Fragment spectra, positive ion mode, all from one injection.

{"Spectrum": "F1", "Pepmass": 321.0608, "Z": "1+", "peak_list": {"55.0183": [3, "C3H3O+"], "68.9973": [6, "C3HO2+"], "139.0392": [100, "C7H7O3+ (C8H6O5 lost)"], "163.0390": [3, "C9H7O3+ (C6H6O5 lost)"], "165.0185": [21, "C8H5O4+ (C7H8O4 lost)"], "183.0292": [6, "C8H7O5+ (C7H6O3 lost)"], "201.0545": [3, "C12H9O3+ (C3H4O5 lost)"], "229.0492": [8, "C13H9O4+ (C2H4O4 lost)"], "257.0455": [7, "C14H9O5+ (CH2O2 + H2O lost)"], "303.0499": [25, "C15H11O7+ (H2O lost)"], "321.0610": [48, "precursor"]}}
Result: [M+H]+, C15H12O8, O=C1C(O)c2c(O)cc(O)cc2OC1c1cc(O)c(O)c(O)c1, Dihydromyricetin [level 2]. Retention 343 s.

{"Spectrum": "F2", "Pepmass": 321.0609, "Z": "1+", "peak_list": {"55.0182": [3, "C3H3O+"], "68.9974": [4, "C3HO2+"], "93.0336": 3, "139.0392": [100, "C7H7O3+ (C8H6O5 lost)"], "163.0395": [6, "C9H7O3+ (C6H6O5 lost)"], "165.0184": [18, "C8H5O4+ (C7H8O4 lost)"], "183.0292": [11, "C8H7O5+ (C7H6O3 lost)"], "201.0531": 4, "213.0540": 3, "229.0507": [5, "C13H9O4+ (C2H4O4 lost)"], "247.0610": 4, "257.0448": [6, "C14H9O5+ (CH2O2 + H2O lost)"], "275.0549": [4, "C14H11O6+ (CH2O2 lost)"], "303.0511": [22, "C15H11O7+ (H2O lost)"], "321.0611": [54, "precursor"]}}
Result: Dihydromyricetin, C15H12O8, [M+H]+, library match (level 2). SMILES O=C1C(O)c2c(O)cc(O)cc2OC1c1cc(O)c(O)c(O)c1. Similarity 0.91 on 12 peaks. Retention 335 s.

{"Spectrum": "F3", "Pepmass": 339.0713, "Z": "1+", "peak_list": {"68.9975": 4, "139.0392": [100, "C7H7O3+"], "163.0390": [6, "C9H7O3+ (C6H8O6 lost)"], "165.0186": [11, "C8H5O4+ (C7H10O5 lost)"], "183.0286": [5, "C8H7O5+ (C7H8O4 lost)"], "257.0450": 4, "275.0558": 3, "303.0502": [25, "C15H11O7+ (2 H2O lost)"], "321.0609": [80, "C15H13O8+ (H2O lost)"], "339.0702": [10, "precursor"]}}
Result: C15H15O9+; most likely C15H14O9 as [M+H]+. No structure assigned. Estimated probability 0.98. Retention 371 s.

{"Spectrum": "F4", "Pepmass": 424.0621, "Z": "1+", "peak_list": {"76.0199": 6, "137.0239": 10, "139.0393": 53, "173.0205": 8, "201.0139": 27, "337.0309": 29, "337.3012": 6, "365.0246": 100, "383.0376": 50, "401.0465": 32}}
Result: No annotation. Retention 359 s.

{"Spectrum": "F5", "Pepmass": 339.0713, "Z": "1+", "peak_list": {"55.0184": 4, "111.0443": 4, "120.1165": 3, "139.0392": [100, "C7H7O3+"], "163.0393": [7, "C9H7O3+ (C6H8O6 lost)"], "163.9760": 3, "165.0180": [13, "C8H5O4+ (C7H10O5 lost)"], "213.0551": 4, "229.0506": [6, "C13H9O4+ (C2H6O5 lost)"], "247.0614": 3, "275.0547": [12, "C14H11O6+ (CH2O2 + H2O lost)"], "297.2104": 4, "303.0502": [26, "C15H11O7+ (2 H2O lost)"], "321.0611": [88, "C15H13O8+ (H2O lost)"], "339.0713": [17, "precursor"]}}
Result: C15H15O9+; most likely C15H14O9 as [M+H]+. No structure assigned. Estimated probability 0.97. Retention 354 s.

{"Spectrum": "F6", "Pepmass": 178.1229, "Z": "1+", "peak_list": {"58.0656": [23, "C3H8N+ (C8H8O lost)"], "59.0734": 3, "91.0545": [47, "C7H7+ (C4H9NO lost)"], "119.0495": [43, "C8H7O+ (C3H9N lost)"], "178.1230": [100, "precursor"]}}
Result: The ion is C11H16NO+. Class: Benzene and substituted derivatives. Estimated probability 1.00. Retention 328 s.
Ranked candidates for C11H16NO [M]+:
(3-formylphenyl)methyl-trimethylazanium, C[N+](C)(C)Cc1cccc(C=O)c1: 0.26
(2-formylphenyl)methyl-trimethylazanium, C[N+](C)(C)Cc1ccccc1C=O: 0.26
trimethyl(phenacyl)azanium, C[N+](C)(C)CC(=O)c1ccccc1: 0.16
(4-formylphenyl)methyl-trimethylazanium, C[N+](C)(C)Cc1ccc(C=O)cc1: 0.04
none of these: 0.28

{"Spectrum": "F7", "Pepmass": 178.1228, "Z": "1+", "peak_list": {"58.0656": [18, "C3H8N+ (C8H8O lost)"], "59.0735": 2, "91.0545": [49, "C7H7+ (C4H9NO lost)"], "119.0495": [47, "C8H7O+ (C3H9N lost)"], "178.1230": [100, "precursor"]}}
Result: The ion is C11H16NO+. Estimated probability 1.00. Retention 387 s.
Ranked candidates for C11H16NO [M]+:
(3-formylphenyl)methyl-trimethylazanium, C[N+](C)(C)Cc1cccc(C=O)c1: 0.26
(2-formylphenyl)methyl-trimethylazanium, C[N+](C)(C)Cc1ccccc1C=O: 0.26
trimethyl(phenacyl)azanium, C[N+](C)(C)CC(=O)c1ccccc1: 0.16
(4-formylphenyl)methyl-trimethylazanium, C[N+](C)(C)Cc1ccc(C=O)cc1: 0.04
none of these: 0.28

{"Spectrum": "F8", "Pepmass": 178.1229, "Z": "1+", "peak_list": {"58.0656": [21, "C3H8N+ (C8H8O lost)"], "59.0734": 3, "91.0545": [54, "C7H7+ (C4H9NO lost)"], "119.0495": [47, "C8H7O+ (C3H9N lost)"], "178.1230": [100, "precursor"]}}
Result: The ion is C11H16NO+. Estimated probability 1.00. Retention 320 s.
Ranked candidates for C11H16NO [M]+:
(3-formylphenyl)methyl-trimethylazanium, C[N+](C)(C)Cc1cccc(C=O)c1: 0.26
(2-formylphenyl)methyl-trimethylazanium, C[N+](C)(C)Cc1ccccc1C=O: 0.26
trimethyl(phenacyl)azanium, C[N+](C)(C)CC(=O)c1ccccc1: 0.16
(4-formylphenyl)methyl-trimethylazanium, C[N+](C)(C)Cc1ccc(C=O)cc1: 0.04
none of these: 0.28

{"Spectrum": "F9", "Pepmass": 178.1228, "Z": "1+", "peak_list": {"58.0656": [20, "C3H8N+ (C8H8O lost)"], "59.0734": 3, "91.0545": [47, "C7H7+ (C4H9NO lost)"], "119.0494": [47, "C8H7O+ (C3H9N lost)"], "178.1229": [100, "precursor"]}}
Result: The ion is C11H16NO+. Estimated probability 1.00. Retention 370 s.
Ranked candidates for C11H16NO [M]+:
(3-formylphenyl)methyl-trimethylazanium, C[N+](C)(C)Cc1cccc(C=O)c1: 0.26
(2-formylphenyl)methyl-trimethylazanium, C[N+](C)(C)Cc1ccccc1C=O: 0.26
trimethyl(phenacyl)azanium, C[N+](C)(C)CC(=O)c1ccccc1: 0.16
(4-formylphenyl)methyl-trimethylazanium, C[N+](C)(C)Cc1ccc(C=O)cc1: 0.04
none of these: 0.28

{"Spectrum": "F10", "Pepmass": 178.1228, "Z": "1+", "peak_list": {"58.0656": [21, "C3H8N+ (C8H8O lost)"], "91.0544": [47, "C7H7+ (C4H9NO lost)"], "119.0494": [43, "C8H7O+ (C3H9N lost)"], "178.1229": [100, "precursor"]}}
Result: The ion is C11H16NO+. Estimated probability 1.00. Retention 353 s.
Ranked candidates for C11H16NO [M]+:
(3-formylphenyl)methyl-trimethylazanium, C[N+](C)(C)Cc1cccc(C=O)c1: 0.26
(2-formylphenyl)methyl-trimethylazanium, C[N+](C)(C)Cc1ccccc1C=O: 0.26
trimethyl(phenacyl)azanium, C[N+](C)(C)CC(=O)c1ccccc1: 0.16
(4-formylphenyl)methyl-trimethylazanium, C[N+](C)(C)Cc1ccc(C=O)cc1: 0.04
none of these: 0.28

{"Spectrum": "F11", "Pepmass": 178.1228, "Z": "1+", "peak_list": {"58.0656": [20, "C3H8N+ (C8H8O lost)"], "59.0734": 2, "91.0545": [50, "C7H7+ (C4H9NO lost)"], "119.0494": [49, "C8H7O+ (C3H9N lost)"], "178.1230": [100, "precursor"]}}
Result: The ion is C11H16NO+. Class: Benzene and substituted derivatives. Estimated probability 1.00. Retention 336 s.
Ranked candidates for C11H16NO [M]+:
(3-formylphenyl)methyl-trimethylazanium, C[N+](C)(C)Cc1cccc(C=O)c1: 0.26
(2-formylphenyl)methyl-trimethylazanium, C[N+](C)(C)Cc1ccccc1C=O: 0.26
trimethyl(phenacyl)azanium, C[N+](C)(C)CC(=O)c1ccccc1: 0.16
(4-formylphenyl)methyl-trimethylazanium, C[N+](C)(C)Cc1ccc(C=O)cc1: 0.04
none of these: 0.28

{"Spectrum": "F12", "Pepmass": 178.1228, "Z": "1+", "peak_list": {"58.0656": [22, "C3H8N+ (C8H8O lost)"], "59.0733": 4, "91.0545": [49, "C7H7+ (C4H9NO lost)"], "119.0494": [43, "C8H7O+ (C3H9N lost)"], "178.1230": [100, "precursor"]}}
Result: The ion is C11H16NO+. Estimated probability 1.00. Retention 403 s.
Ranked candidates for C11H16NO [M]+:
(3-formylphenyl)methyl-trimethylazanium, C[N+](C)(C)Cc1cccc(C=O)c1: 0.26
(2-formylphenyl)methyl-trimethylazanium, C[N+](C)(C)Cc1ccccc1C=O: 0.26
trimethyl(phenacyl)azanium, C[N+](C)(C)CC(=O)c1ccccc1: 0.16
(4-formylphenyl)methyl-trimethylazanium, C[N+](C)(C)Cc1ccc(C=O)cc1: 0.04
none of these: 0.28

{"Spectrum": "F13", "Pepmass": 178.1230, "Z": "1+", "peak_list": {"56.9653": 5, "58.0656": [20, "C3H8N+ (C8H8O lost)"], "59.0734": 2, "91.0545": [49, "C7H7+ (C4H9NO lost)"], "92.9861": 3, "119.0494": [42, "C8H7O+ (C3H9N lost)"], "144.0370": 3, "178.1230": [100, "precursor"]}}
Result: The ion is C11H16NO+. Estimated probability 1.00. Retention 420 s.
Ranked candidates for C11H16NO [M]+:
(3-formylphenyl)methyl-trimethylazanium, C[N+](C)(C)Cc1cccc(C=O)c1: 0.25
(2-formylphenyl)methyl-trimethylazanium, C[N+](C)(C)Cc1ccccc1C=O: 0.25
trimethyl(phenacyl)azanium, C[N+](C)(C)CC(=O)c1ccccc1: 0.16
(4-formylphenyl)methyl-trimethylazanium, C[N+](C)(C)Cc1ccc(C=O)cc1: 0.04
none of these: 0.30

{"Spectrum": "F14", "Pepmass": 339.0712, "Z": "1+", "peak_list": {"68.9977": 3, "139.0393": [100, "C7H7O3+"], "163.0390": [11, "C9H7O3+ (C6H8O6 lost)"], "165.0187": [12, "C8H5O4+ (C7H10O5 lost)"], "183.0291": 3, "203.0344": 3, "211.1020": 3, "213.0557": [4, "C13H9O3+ (C2H6O6 lost)"], "229.0511": 4, "238.2341": 3, "257.0463": 4, "285.0392": [4, "C15H9O6+ (3 H2O lost)"], "303.0502": [38, "C15H11O7+ (2 H2O lost)"], "321.0609": [96, "C15H13O8+ (H2O lost)"], "322.0646": 15, "339.0714": [17, "precursor"]}}
Result: C15H15O9+; most likely C15H14O9 as [M+H]+. No structure assigned. Estimated probability 0.97. Retention 363 s.

{"Spectrum": "F15", "Pepmass": 194.1177, "Z": "1+", "peak_list": {"58.0655": [9, "C3H8N+ (C8H8O2 lost)"], "107.0493": [26, "C7H7O+ (C4H9NO lost)"], "135.0444": [55, "C8H7O2+ (C3H9N lost)"], "141.8460": 5, "194.1180": [100, "precursor"]}}
Result: The ion is C11H16NO2+. Estimated probability 1.00. Retention 419 s.

{"Spectrum": "F16", "Pepmass": 178.1229, "Z": "1+", "peak_list": {"58.0656": [21, "C3H8N+ (C8H8O lost)"], "59.0735": 2, "91.0545": [51, "C7H7+ (C4H9NO lost)"], "119.0495": [48, "C8H7O+ (C3H9N lost)"], "178.1230": [100, "precursor"]}}
Result: The ion is C11H16NO+. Estimated probability 1.00. Retention 436 s.
Ranked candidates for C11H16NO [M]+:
(3-formylphenyl)methyl-trimethylazanium, C[N+](C)(C)Cc1cccc(C=O)c1: 0.26
(2-formylphenyl)methyl-trimethylazanium, C[N+](C)(C)Cc1ccccc1C=O: 0.26
trimethyl(phenacyl)azanium, C[N+](C)(C)CC(=O)c1ccccc1: 0.16
(4-formylphenyl)methyl-trimethylazanium, C[N+](C)(C)Cc1ccc(C=O)cc1: 0.04
none of these: 0.28

{"Spectrum": "F17", "Pepmass": 321.0609, "Z": "1+", "peak_list": {"139.0393": [100, "C7H7O3+ (C8H6O5 lost)"], "165.0186": [21, "C8H5O4+ (C7H8O4 lost)"], "183.0287": [3, "C8H7O5+ (C7H6O3 lost)"], "213.0550": [3, "C13H9O3+ (C2H4O5 lost)"], "257.0441": [6, "C14H9O5+ (CH2O2 + H2O lost)"], "275.0547": [6, "C14H11O6+ (CH2O2 lost)"], "303.0501": [29, "C15H11O7+ (H2O lost)"], "321.0611": [48, "precursor"]}}
Result: Dihydromyricetin, C15H12O8, [M+H]+, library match (level 2). SMILES O=C1C(O)c2c(O)cc(O)cc2OC1c1cc(O)c(O)c(O)c1. Retention 368 s.

{"Spectrum": "F18", "Pepmass": 178.1228, "Z": "1+", "peak_list": {"58.0656": [23, "C3H8N+ (C8H8O lost)"], "59.0736": 3, "91.0545": [54, "C7H7+ (C4H9NO lost)"], "119.0494": [48, "C8H7O+ (C3H9N lost)"], "178.1230": [100, "precursor"]}}
Result: The ion is C11H16NO+. Estimated probability 1.00. Retention 395 s.
Ranked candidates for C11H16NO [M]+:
(3-formylphenyl)methyl-trimethylazanium, C[N+](C)(C)Cc1cccc(C=O)c1: 0.26
(2-formylphenyl)methyl-trimethylazanium, C[N+](C)(C)Cc1ccccc1C=O: 0.26
trimethyl(phenacyl)azanium, C[N+](C)(C)CC(=O)c1ccccc1: 0.16
(4-formylphenyl)methyl-trimethylazanium, C[N+](C)(C)Cc1ccc(C=O)cc1: 0.04
none of these: 0.28

{"Spectrum": "F19", "Pepmass": 178.1228, "Z": "1+", "peak_list": {"58.0656": [21, "C3H8N+ (C8H8O lost)"], "91.0544": [53, "C7H7+ (C4H9NO lost)"], "119.0494": [44, "C8H7O+ (C3H9N lost)"], "178.1229": [100, "precursor"]}}
Result: The ion is C11H16NO+. Estimated probability 1.00. Retention 412 s.
Ranked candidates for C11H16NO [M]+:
(3-formylphenyl)methyl-trimethylazanium, C[N+](C)(C)Cc1cccc(C=O)c1: 0.26
(2-formylphenyl)methyl-trimethylazanium, C[N+](C)(C)Cc1ccccc1C=O: 0.26
trimethyl(phenacyl)azanium, C[N+](C)(C)CC(=O)c1ccccc1: 0.16
(4-formylphenyl)methyl-trimethylazanium, C[N+](C)(C)Cc1ccc(C=O)cc1: 0.04
none of these: 0.28

{"Spectrum": "F20", "Pepmass": 321.0607, "Z": "1+", "peak_list": {"81.0336": [4, "C5H5O+"], "111.0443": 2, "123.0443": 2, "125.0237": [4, "C6H5O3+ (C9H8O5 lost)"], "137.0238": [10, "C7H5O3+ (C8H8O5 lost)"], "139.0393": [53, "C7H7O3+ (C8H6O5 lost)"], "149.0230": 2, "151.0393": 2, "183.0288": [4, "C8H7O5+ (C7H6O3 lost)"], "229.0495": [3, "C13H9O4+ (C2H4O4 lost)"], "257.0461": 3, "275.0558": [8, "C14H11O6+ (CH2O2 lost)"], "303.0522": 13, "321.0610": [100, "precursor"]}}
Result: The ion is C15H13O8+. Class: Benzopyrans. Estimated probability 0.99. Retention 359 s.

{"Spectrum": "F21", "Pepmass": 321.0609, "Z": "1+", "peak_list": {"111.0442": 3, "139.0394": [100, "C7H7O3+ (C8H6O5 lost)"], "163.0391": [4, "C9H7O3+ (C6H6O5 lost)"], "165.0184": [15, "C8H5O4+ (C7H8O4 lost)"], "183.0290": [11, "C8H7O5+ (C7H6O3 lost)"], "213.0549": [4, "C13H9O3+ (C2H4O5 lost)"], "275.0538": 3, "303.0502": [29, "C15H11O7+ (H2O lost)"], "321.0615": [47, "precursor"]}}
Result: Level 2: Dihydromyricetin | C15H12O8 | [M+H]+ | O=C1C(O)c2c(O)cc(O)cc2OC1c1cc(O)c(O)c(O)c1. Retention 392 s.

{"Spectrum": "F22", "Pepmass": 178.1229, "Z": "1+", "peak_list": {"58.0655": [23, "C3H8N+ (C8H8O lost)"], "59.0733": 2, "71.9194": 2, "91.0545": [52, "C7H7+ (C4H9NO lost)"], "119.0495": [42, "C8H7O+ (C3H9N lost)"], "178.1229": [100, "precursor"]}}
Result: The ion is C11H16NO+. Estimated probability 1.00. Retention 362 s.
Ranked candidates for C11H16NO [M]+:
(3-formylphenyl)methyl-trimethylazanium, C[N+](C)(C)Cc1cccc(C=O)c1: 0.26
(2-formylphenyl)methyl-trimethylazanium, C[N+](C)(C)Cc1ccccc1C=O: 0.26
trimethyl(phenacyl)azanium, C[N+](C)(C)CC(=O)c1ccccc1: 0.16
(4-formylphenyl)methyl-trimethylazanium, C[N+](C)(C)Cc1ccc(C=O)cc1: 0.04
none of these: 0.28

{"Spectrum": "F23", "Pepmass": 178.1229, "Z": "1+", "peak_list": {"56.0499": [4, "C3H6N+ (C8H10O lost)"], "58.0656": [18, "C3H8N+ (C8H8O lost)"], "59.0735": 1, "61.0110": 3, "91.0545": [43, "C7H7+ (C4H9NO lost)"], "104.0532": 6, "119.0495": [42, "C8H7O+ (C3H9N lost)"], "125.0194": 1, "178.1230": [100, "precursor"]}}
Result: The ion is C11H16NO+. Estimated probability 1.00. Retention 344 s.
Ranked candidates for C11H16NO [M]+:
(3-formylphenyl)methyl-trimethylazanium, C[N+](C)(C)Cc1cccc(C=O)c1: 0.25
(2-formylphenyl)methyl-trimethylazanium, C[N+](C)(C)Cc1ccccc1C=O: 0.25
trimethyl(phenacyl)azanium, C[N+](C)(C)CC(=O)c1ccccc1: 0.16
(4-formylphenyl)methyl-trimethylazanium, C[N+](C)(C)Cc1ccc(C=O)cc1: 0.04
none of these: 0.30

{"Spectrum": "F24", "Pepmass": 339.0713, "Z": "1+", "peak_list": {"68.9974": [7, "C3HO2+"], "139.0393": [100, "C7H7O3+"], "163.0388": [8, "C9H7O3+ (C6H8O6 lost)"], "165.0186": [12, "C8H5O4+ (C7H10O5 lost)"], "183.0289": 3, "201.0549": [7, "C12H9O3+ (C3H6O6 lost)"], "229.0500": [6, "C13H9O4+ (C2H6O5 lost)"], "303.0509": [38, "C15H11O7+ (2 H2O lost)"], "321.0611": [79, "C15H13O8+ (H2O lost)"], "339.0728": [12, "precursor"]}}
Result: C15H15O9+; most likely C15H14O9 as [M+H]+. No structure assigned. Estimated probability 0.97. Retention 379 s.

{"Spectrum": "F25", "Pepmass": 178.1228, "Z": "1+", "peak_list": {"58.0656": [24, "C3H8N+ (C8H8O lost)"], "59.0735": 3, "91.0545": [46, "C7H7+ (C4H9NO lost)"], "119.0494": [49, "C8H7O+ (C3H9N lost)"], "178.1229": [100, "precursor"]}}
Result: The ion is C11H16NO+. Estimated probability 1.00. Retention 379 s.
Ranked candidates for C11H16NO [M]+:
(3-formylphenyl)methyl-trimethylazanium, C[N+](C)(C)Cc1cccc(C=O)c1: 0.26
(2-formylphenyl)methyl-trimethylazanium, C[N+](C)(C)Cc1ccccc1C=O: 0.26
trimethyl(phenacyl)azanium, C[N+](C)(C)CC(=O)c1ccccc1: 0.16
(4-formylphenyl)methyl-trimethylazanium, C[N+](C)(C)Cc1ccc(C=O)cc1: 0.04
none of these: 0.28

{"Spectrum": "F26", "Pepmass": 178.1229, "Z": "1+", "peak_list": {"58.0656": [19, "C3H8N+ (C8H8O lost)"], "91.0545": [52, "C7H7+ (C4H9NO lost)"], "119.0494": [42, "C8H7O+ (C3H9N lost)"], "178.1230": [100, "precursor"]}}
Result: The ion is C11H16NO+. Estimated probability 1.00. Retention 428 s.
Ranked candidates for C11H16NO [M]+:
(3-formylphenyl)methyl-trimethylazanium, C[N+](C)(C)Cc1cccc(C=O)c1: 0.26
(2-formylphenyl)methyl-trimethylazanium, C[N+](C)(C)Cc1ccccc1C=O: 0.26
trimethyl(phenacyl)azanium, C[N+](C)(C)CC(=O)c1ccccc1: 0.16
(4-formylphenyl)methyl-trimethylazanium, C[N+](C)(C)Cc1ccc(C=O)cc1: 0.04
none of these: 0.28

{"Spectrum": "F27", "Pepmass": 321.0608, "Z": "1+", "peak_list": {"55.0183": [3, "C3H3O+"], "68.9974": [3, "C3HO2+"], "139.0393": [100, "C7H7O3+ (C8H6O5 lost)"], "165.0187": [20, "C8H5O4+ (C7H8O4 lost)"], "183.0291": [9, "C8H7O5+ (C7H6O3 lost)"], "229.0504": [6, "C13H9O4+ (C2H4O4 lost)"], "257.0447": [7, "C14H9O5+ (CH2O2 + H2O lost)"], "303.0502": [24, "C15H11O7+ (H2O lost)"], "321.0611": [48, "precursor"]}}
Result: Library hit: Dihydromyricetin; C15H12O8; [M+H]+; O=C1C(O)c2c(O)cc(O)cc2OC1c1cc(O)c(O)c(O)c1. Possibly an in-source product of F24. Retention 376 s.

{"Spectrum": "F28", "Pepmass": 339.0715, "Z": "1+", "peak_list": {"86.0604": 4, "111.0446": [5, "C6H7O2+"], "125.0236": [5, "C6H5O3+"], "139.0394": [100, "C7H7O3+"], "149.0594": [7, "C9H9O2+ (C6H6O7 lost)"], "153.0550": 4, "163.0388": [4, "C9H7O3+ (C6H8O6 lost)"], "169.0496": [5, "C8H9O4+ (C7H6O5 lost)"], "195.0294": [5, "C9H7O5+ (C6H8O4 lost)"], "201.0541": [4, "C12H9O3+ (C3H6O6 lost)"], "229.0495": [16, "C13H9O4+ (C2H6O5 lost)"], "247.0611": 4, "257.0453": [21, "C14H9O5+ (CH6O4 lost)"], "275.0554": [5, "C14H11O6+ (CH2O2 + H2O lost)"], "280.1188": 22, "303.0496": 36, "321.0614": [62, "C15H13O8+ (H2O lost)"], "339.0734": [28, "precursor"]}}
Result: C15H15O9+; most likely C15H14O9 as [M+H]+. No structure assigned. Estimated probability 0.94. Retention 319 s.

{"Spectrum": "F29", "Pepmass": 321.0608, "Z": "1+", "peak_list": {"111.0444": 6, "139.0393": [100, "C7H7O3+ (C8H6O5 lost)"], "165.0183": [15, "C8H5O4+ (C7H8O4 lost)"], "183.0289": [7, "C8H7O5+ (C7H6O3 lost)"], "201.0547": [3, "C12H9O3+ (C3H4O5 lost)"], "213.0551": [3, "C13H9O3+ (C2H4O5 lost)"], "229.0497": [7, "C13H9O4+ (C2H4O4 lost)"], "257.0449": [8, "C14H9O5+ (CH2O2 + H2O lost)"], "275.0562": [3, "C14H11O6+ (CH2O2 lost)"], "303.0511": [20, "C15H11O7+ (H2O lost)"], "321.0614": [39, "precursor"]}}
Result: Putatively Dihydromyricetin (C15H12O8, [M+H]+): O=C1C(O)c2c(O)cc(O)cc2OC1c1cc(O)c(O)c(O)c1. Retention 384 s.

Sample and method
Listed for the study as a whole: Eurotium cristatum, Cladosporium tenuissimum, Penicillium sp., Penicillium oxalicum
Medium: tea-based medium
Treatment: EGCG bioconversion by fungus
Method: Q Exactive
Data set: 15 fungal isolates bioconversion EGCG
Tags: flavan-3-ol B-ring fission analogues, Fuzhuan brick tea, dark teas, solid-state fermentation system, fungi, inclusion complexation
